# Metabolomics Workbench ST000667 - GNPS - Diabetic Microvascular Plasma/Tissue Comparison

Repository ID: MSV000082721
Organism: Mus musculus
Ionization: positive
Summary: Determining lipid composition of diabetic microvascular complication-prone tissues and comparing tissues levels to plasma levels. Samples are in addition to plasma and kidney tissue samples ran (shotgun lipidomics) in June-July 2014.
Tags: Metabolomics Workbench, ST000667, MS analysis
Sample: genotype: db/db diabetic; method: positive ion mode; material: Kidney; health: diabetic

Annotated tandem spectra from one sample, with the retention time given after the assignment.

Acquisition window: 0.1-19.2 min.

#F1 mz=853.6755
TOP (>50%) | 853.672 [precursor]
HIGH (15-50%) | 794.601 [C44H86NNaO7P+ (loss of C3H9N)]
MID (4-15%) | 670.610
LOW (<4%) | 184.074,771.602,793.532,795.600 [C43H85N2NaO7P+ (loss of C4H10)]
Interpretation: Lipid SM 42:1;O3 (C47H95N2O7P, [M+Na]+); chains and positions are not fixed. Eluted at 7.5 min.

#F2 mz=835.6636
TOP (>50%) | 184.074,776.591 [C44H84NNaO6P+ (loss of C3H9N)]
HIGH (15-50%) | 185.077,652.599
MID (4-15%) | 186.078
Interpretation: Ion formula C47H93N2NaO6P+; adduct and structure open. Likely class: Sphingolipids. Eluted at 7.9 min.

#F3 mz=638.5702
TOP (>50%) | 339.290 [C21H39O3+],603.533 [C39H71O4+ (loss of H2O + NH3)]
HIGH (15-50%) | 638.568 [precursor]
MID (4-15%) | 313.275 [C19H37O3+],365.303 [C23H41O3+],621.542 [C39H73O5+ (loss of NH3)]
Interpretation: Fragments are those of a diacylglycerol. Mass fits DG 18:1_18:1, C39H72O5, as [M+NH4]+. Eluted at 8.1 min.

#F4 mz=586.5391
TOP (>50%) | 313.274 [C19H37O3+],551.502 [C35H67O4+ (loss of H2O + NH3)]
HIGH (15-50%) | 586.540 [precursor]
MID (4-15%) | 569.514 [C35H69O5+ (loss of NH3)]
Interpretation: diacylglycerol; DG 16:0_16:0; C35H68O5; [M+NH4]+. Eluted at 7.9 min.

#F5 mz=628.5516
TOP (>50%) | 355.284 [C21H39O4+],523.472 [C33H63O4+]
HIGH (15-50%) | 223.063,313.279,341.297,383.308,411.345 [C25H47O4+]
MID (4-15%) | 341.318,355.080,611.461
Interpretation: Likely formula C37H70O6 ([M+NH4]+, ion C37H74NO6+). Likely class: Glycerolipids. Eluted at 8.4 min.

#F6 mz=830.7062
TOP (>50%) | 650.641 [C42H84NO3+],668.653 [C42H86NO4+],812.683,830.702 [precursor]
HIGH (15-50%) | 632.627 [C46H80+•]
MID (4-15%) | 264.270 [C18H34N+],631.622,649.634 [C46H81O+]
Interpretation: Likely formula C48H95NO9 ([M+H]+, ion C48H96NO9+). Likely class: Sphingolipids. Eluted at 8.3 min.

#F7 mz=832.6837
TOP (>50%) | 670.631 [C41H84NO5+]
HIGH (15-50%) | 652.620 [C41H82NO4+]
MID (4-15%) | 282.279 [C18H36NO+],634.611 [C41H80NO3+]
Interpretation: Lipid HexCer 41:0;O4 (C47H93NO10, [M+H]+); chains and positions are not fixed. Eluted at 7.9 min.

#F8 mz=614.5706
TOP (>50%) | 313.274 [C19H37O3+],341.305 [C21H41O3+],579.534 [C37H71O4+ (loss of H2O + NH3)]
HIGH (15-50%) | 614.571 [precursor]
MID (4-15%) | 597.548 [C37H73O5+ (loss of NH3)]
Interpretation: Fragments are those of a diacylglycerol. Mass fits DG 16:0_18:0, C37H72O5, as [M+NH4]+. Eluted at 8.4 min.

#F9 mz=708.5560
TOP (>50%) | 363.289 [C23H39O3+],708.555 [precursor]
HIGH (15-50%) | 385.274 [C25H37O3+],673.518 [C45H69O4+ (loss of H2O + NH3)],691.525
MID (4-15%) | 311.236 [C22H31O+]
LOW (<4%) | 293.225 [C22H29+],365.305 [C23H41O3+]
Interpretation: Fragments are those of a diacylglycerol. Mass fits DG 20:3_22:6, C45H70O5, as [M+NH4]+. Eluted at 7.4 min.

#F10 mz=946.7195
TOP (>50%) | 604.602 [C40H78NO2+],928.707 [C52H98NO12+ (loss of H2O)],946.713 [precursor]
HIGH (15-50%) | 264.268 [C18H34N+],622.610 [C40H80NO3+],886.647
MID (4-15%) | 586.589 [C40H76NO+],766.653 [C46H88NO7+]
Interpretation: Likely formula C52H99NO13 ([M+H]+, ion C52H100NO13+). Likely class: Sphingolipids. Eluted at 7.7 min.

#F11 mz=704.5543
TOP (>50%) | 704.558 [precursor]
HIGH (15-50%) | 313.274 [C19H37O3+],392.291 [C20H43NO4P+]
MID (4-15%) | 341.305 [C21H41O3+],364.255,563.538 [C37H71O3+]
LOW (<4%) | 184.074 [C5H15NO4P+],294.319,307.296,436.283 [C21H43NO6P+]
Interpretation: Likely formula C39H78NO7P ([M+H]+, ion C39H79NO7P+). Likely class: Glycerophospholipids. Eluted at 7.6 min.

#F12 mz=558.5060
TOP (>50%) | 523.471 [C33H63O4+ (loss of H2O + NH3)]
HIGH (15-50%) | 285.243 [C17H33O3+],313.275 [C19H37O3+]
MID (4-15%) | 541.413,558.510 [precursor]
Interpretation: Level 3: DG 14:0_16:0 | C33H64O5 | [M+NH4]+. Eluted at 7.4 min.

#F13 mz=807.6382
TOP (>50%) | 807.630 [precursor]
HIGH (15-50%) | 624.567,748.560 [C42H80NNaO6P+ (loss of C3H9N)]
LOW (<4%) | 184.072,652.533,666.581
Interpretation: Lipid SM 40:2;O2 (C45H89N2O6P, [M+Na]+); chains and positions are not fixed. Eluted at 7.3 min.

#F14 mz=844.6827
TOP (>50%) | 682.631 [C42H84NO5+]
HIGH (15-50%) | 664.619 [C46H80O2+•],786.600
MID (4-15%) | 282.278 [C18H36NO+],646.621,809.615
Interpretation: Likely formula C48H93NO10 ([M+H]+, ion C48H94NO10+). Eluted at 7.6 min.

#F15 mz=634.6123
TOP (>50%) | 616.602 [C41H78NO2+ (loss of H2O)]
HIGH (15-50%) | 262.253 [C18H32N+],634.610 [precursor]
MID (4-15%) | 250.254 [C17H32N+],280.264 [C18H34NO+],598.593 [C41H76NO+ (loss of 2 H2O)]
Interpretation: Likely formula C41H79NO3 ([M+H]+, ion C41H80NO3+). Eluted at 8.4 min.

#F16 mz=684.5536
TOP (>50%) | 339.290 [C21H39O3+],684.555 [precursor]
HIGH (15-50%) | 385.274 [C25H37O3+],667.527 [C43H71O5+ (loss of NH3)]
MID (4-15%) | 293.227 [C22H29+],311.237 [C22H31O+],649.517 [C43H69O4+ (loss of H2O + NH3)]
Interpretation: [M+NH4]+ of DG 18:1_22:6, C43H70O5 (rule-based lipid annotation). Eluted at 7.6 min.

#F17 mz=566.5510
TOP (>50%) | 264.267 [C18H34N+],548.540 [C36H70NO2+ (loss of H2O)]
HIGH (15-50%) | 566.548 [precursor]
MID (4-15%) | 252.273,282.279 [C18H36NO+],372.055,530.538
Interpretation: [M+H]+ of Cer 18:1;O2/18:0, C36H71NO3 (rule-based lipid annotation). Double-bond positions are not determined. Eluted at 7.5 min.

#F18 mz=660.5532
TOP (>50%) | 339.289 [C21H39O3+],643.530 [C41H71O5+ (loss of NH3)],660.562 [precursor]
HIGH (15-50%) | 287.240 [C20H31O+],313.272 [C19H37O3+],361.275 [C23H37O3+],387.292 [C25H39O3+],625.518 [C41H69O4+ (loss of H2O + NH3)]
MID (4-15%) | 203.178,269.227 [C20H29+]
Interpretation: diacylglycerol; DG 38:5; C41H70O5; [M+NH4]+. Only the total of carbons and double bonds is known. Eluted at 7.7 min.

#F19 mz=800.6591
TOP (>50%) | 782.646 [C46H88NO8+ (loss of H2O)]
HIGH (15-50%) | 602.583 [C40H76NO2+],620.597 [C40H78NO3+],800.656 [precursor]
MID (4-15%) | 264.269 [C18H34N+],590.582,604.599,638.602
Interpretation: Likely formula C46H89NO9 ([M+H]+, ion C46H90NO9+). Likely class: Fatty Acyls. Eluted at 7.8 min.

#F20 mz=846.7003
TOP (>50%) | 684.647 [C42H86NO5+],846.692
HIGH (15-50%) | 666.639 [C42H84NO4+]
MID (4-15%) | 648.625,788.608
Interpretation: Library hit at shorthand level: HexCer 42:0;O4 | C48H95NO10 | [M+H]+. Class: hexosylceramide. Eluted at 8.1 min.

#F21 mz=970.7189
TOP (>50%) | 628.599,952.703 [C54H98NO12+ (loss of H2O)],970.715 [precursor]
HIGH (15-50%) | 262.253 [C18H32N+],610.589,790.656 [C48H88NO7+]
MID (4-15%) | 646.609,776.612,808.663 [C48H90NO8+]
Interpretation: Likely formula C54H99NO13 ([M+H]+, ion C54H100NO13+). Likely class: Sphingolipids. Eluted at 7.3 min.

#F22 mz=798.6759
TOP (>50%) | 618.615 [C41H80NO2+],780.672 [C47H90NO7+ (loss of H2O)]
HIGH (15-50%) | 264.271
MID (4-15%) | 183.065 [C9H11O4+],250.252 [C17H32N+],600.607 [C41H78NO+],636.625 [C41H82NO3+],781.610
Interpretation: Likely formula C47H91NO8 ([M+H]+, ion C47H92NO8+). Likely class: Sphingolipids. Eluted at 8.2 min.

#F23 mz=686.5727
TOP (>50%) | 341.305 [C21H41O3+],686.570 [precursor]
HIGH (15-50%) | 385.273 [C25H37O3+],651.531 [C43H71O4+ (loss of H2O + NH3)],669.542 [C43H73O5+ (loss of NH3)]
MID (4-15%) | 293.225 [C22H29+],311.237 [C22H31O+]
Interpretation: diacylglycerol; DG 18:0_22:6; C43H72O5; [M+NH4]+. Eluted at 8.1 min.

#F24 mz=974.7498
TOP (>50%) | 632.632 [C42H82NO2+],956.737 [C54H102NO12+ (loss of H2O)],974.747 [precursor]
HIGH (15-50%) | 264.269 [C18H34N+],614.622 [C42H80NO+],794.684 [C48H92NO7+]
MID (4-15%) | 650.644 [C42H84NO3+],812.697 [C48H94NO8+]
Interpretation: Likely formula C54H103NO13 ([M+H]+, ion C54H104NO13+). Likely class: Sphingolipids. Eluted at 8.1 min.

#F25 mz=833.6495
TOP (>50%) | 833.647 [precursor]
HIGH (15-50%) | 650.584,774.573 [C44H82NNaO6P+ (loss of C3H9N)]
LOW (<4%) | 606.549,775.627
Interpretation: Lipid SM 42:3;O2 (C47H91N2O6P, [M+Na]+); chains and positions are not fixed. Eluted at 7.3 min.

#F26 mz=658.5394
TOP (>50%) | 313.274 [C19H37O3+]
HIGH (15-50%) | 385.273 [C25H37O3+],641.511 [C41H69O5+ (loss of NH3)],658.539 [precursor]
MID (4-15%) | 293.226 [C22H29+],311.237 [C22H31O+],623.502 [C41H67O4+ (loss of H2O + NH3)]
Interpretation: Fragments are those of a diacylglycerol. Mass fits DG 16:0_22:6, C41H68O5, as [M+NH4]+. Chain lengths come from the fragments; sn-positions and double-bond positions are open. Eluted at 7.5 min.

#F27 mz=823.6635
TOP (>50%) | 823.664 [precursor]
HIGH (15-50%) | 764.591 [C43H84NNaO6P+ (loss of C3H9N)]
MID (4-15%) | 640.598
Interpretation: Likely formula C46H93N2O6P ([M+Na]+, ion C46H93N2NaO6P+). Likely class: Sphingolipids. Eluted at 8.0 min.

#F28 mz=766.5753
TOP (>50%) | 766.570 [precursor]
HIGH (15-50%) | 361.274 [C23H37O3+],406.307 [C21H45NO4P+]
MID (4-15%) | 625.551
LOW (<4%) | 203.178,269.224,308.330 [C21H42N+],330.279 [C22H36NO+],484.279
Interpretation: Ion formula C44H81NO7P+; adduct and structure open. Likely class: Glycerophospholipids. Eluted at 7.5 min.

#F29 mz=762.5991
TOP (>50%) | 762.595 [precursor]
HIGH (15-50%) | 184.073 [C5H15NO4P+]
MID (4-15%) | 621.580 [C40H77O4+]
LOW (<4%) | 125.002,341.301,341.327,577.514,621.481,621.497,719.450
Interpretation: Ion formula C42H85NO8P+; adduct and structure open. Likely class: Glycerophospholipids. Eluted at 8.1 min.

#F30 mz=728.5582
TOP (>50%) | 728.558 [precursor]
HIGH (15-50%) | 337.274 [C21H37O3+],339.289 [C21H39O3+],390.276 [C20H41NO4P+],587.539 [C39H71O3+]
MID (4-15%) | 392.292 [C20H43NO4P+]
LOW (<4%) | 365.306 [C23H41O3+],460.279,462.301 [C23H45NO6P+]
Interpretation: Likely formula C41H78NO7P ([M+H]+, ion C41H79NO7P+). Likely class: Glycerophospholipids. Eluted at 7.3 min.

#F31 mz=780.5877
TOP (>50%) | 780.585 [precursor]
HIGH (15-50%) | 417.336 [C27H45O3+],639.570 [C43H75O3+]
MID (4-15%) | 364.258,389.307 [C25H41O3+],392.293
LOW (<4%) | 184.073 [C5H15NO4P+],512.316 [C27H47NO6P+],721.497,762.580 [C45H81NO6P+ (loss of H2O)]
Interpretation: Ion formula C45H83NO7P+; adduct and structure open. Likely class: Glycerophospholipids. Eluted at 7.6 min.

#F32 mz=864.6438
TOP (>50%) | 864.644 [precursor]
HIGH (15-50%) | 184.074 [C5H15NO4P+],806.677
MID (4-15%) | 806.566 [C46H81NO8P+ (loss of C4H10)]
LOW (<4%) | 805.678
Interpretation: Fragments are those of a phosphatidylcholine. Mass fits PC 42:5, C50H90NO8P, as [M+H]+. Eluted at 7.5 min.

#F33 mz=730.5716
TOP (>50%) | 339.290 [C21H39O3+],730.573 [precursor]
HIGH (15-50%) | 392.292,589.554 [C39H73O3+]
LOW (<4%) | 294.316 [C20H40N+],307.298,367.319 [C23H43O3+],462.298 [C23H45NO6P+],712.569 [C41H79NO6P+ (loss of H2O)]
Interpretation: Likely formula C41H80NO7P ([M+H]+, ion C41H81NO7P+). Likely class: Glycerophospholipids. Eluted at 7.7 min.

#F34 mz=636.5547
TOP (>50%) | 337.274 [C21H37O3+],339.290 [C21H39O3+],601.518 [C39H69O4+ (loss of H2O + NH3)],636.555 [precursor]
HIGH (15-50%) | 619.529 [C39H71O5+ (loss of NH3)]
Interpretation: Fragments are those of a diacylglycerol. Mass fits DG 18:1_18:2, C39H70O5, as [M+NH4]+. Eluted at 7.7 min.

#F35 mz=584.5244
TOP (>50%) | 313.274 [C19H37O3+],549.487 [C35H65O4+ (loss of H2O + NH3)]
HIGH (15-50%) | 311.259 [C19H35O3+],584.521 [precursor]
MID (4-15%) | 285.242 [C17H33O3+],339.288 [C21H39O3+],567.495 [C35H67O5+ (loss of NH3)]
Interpretation: [M+NH4]+ of DG 16:0_16:1, C35H66O5 (rule-based lipid annotation). Eluted at 7.5 min.
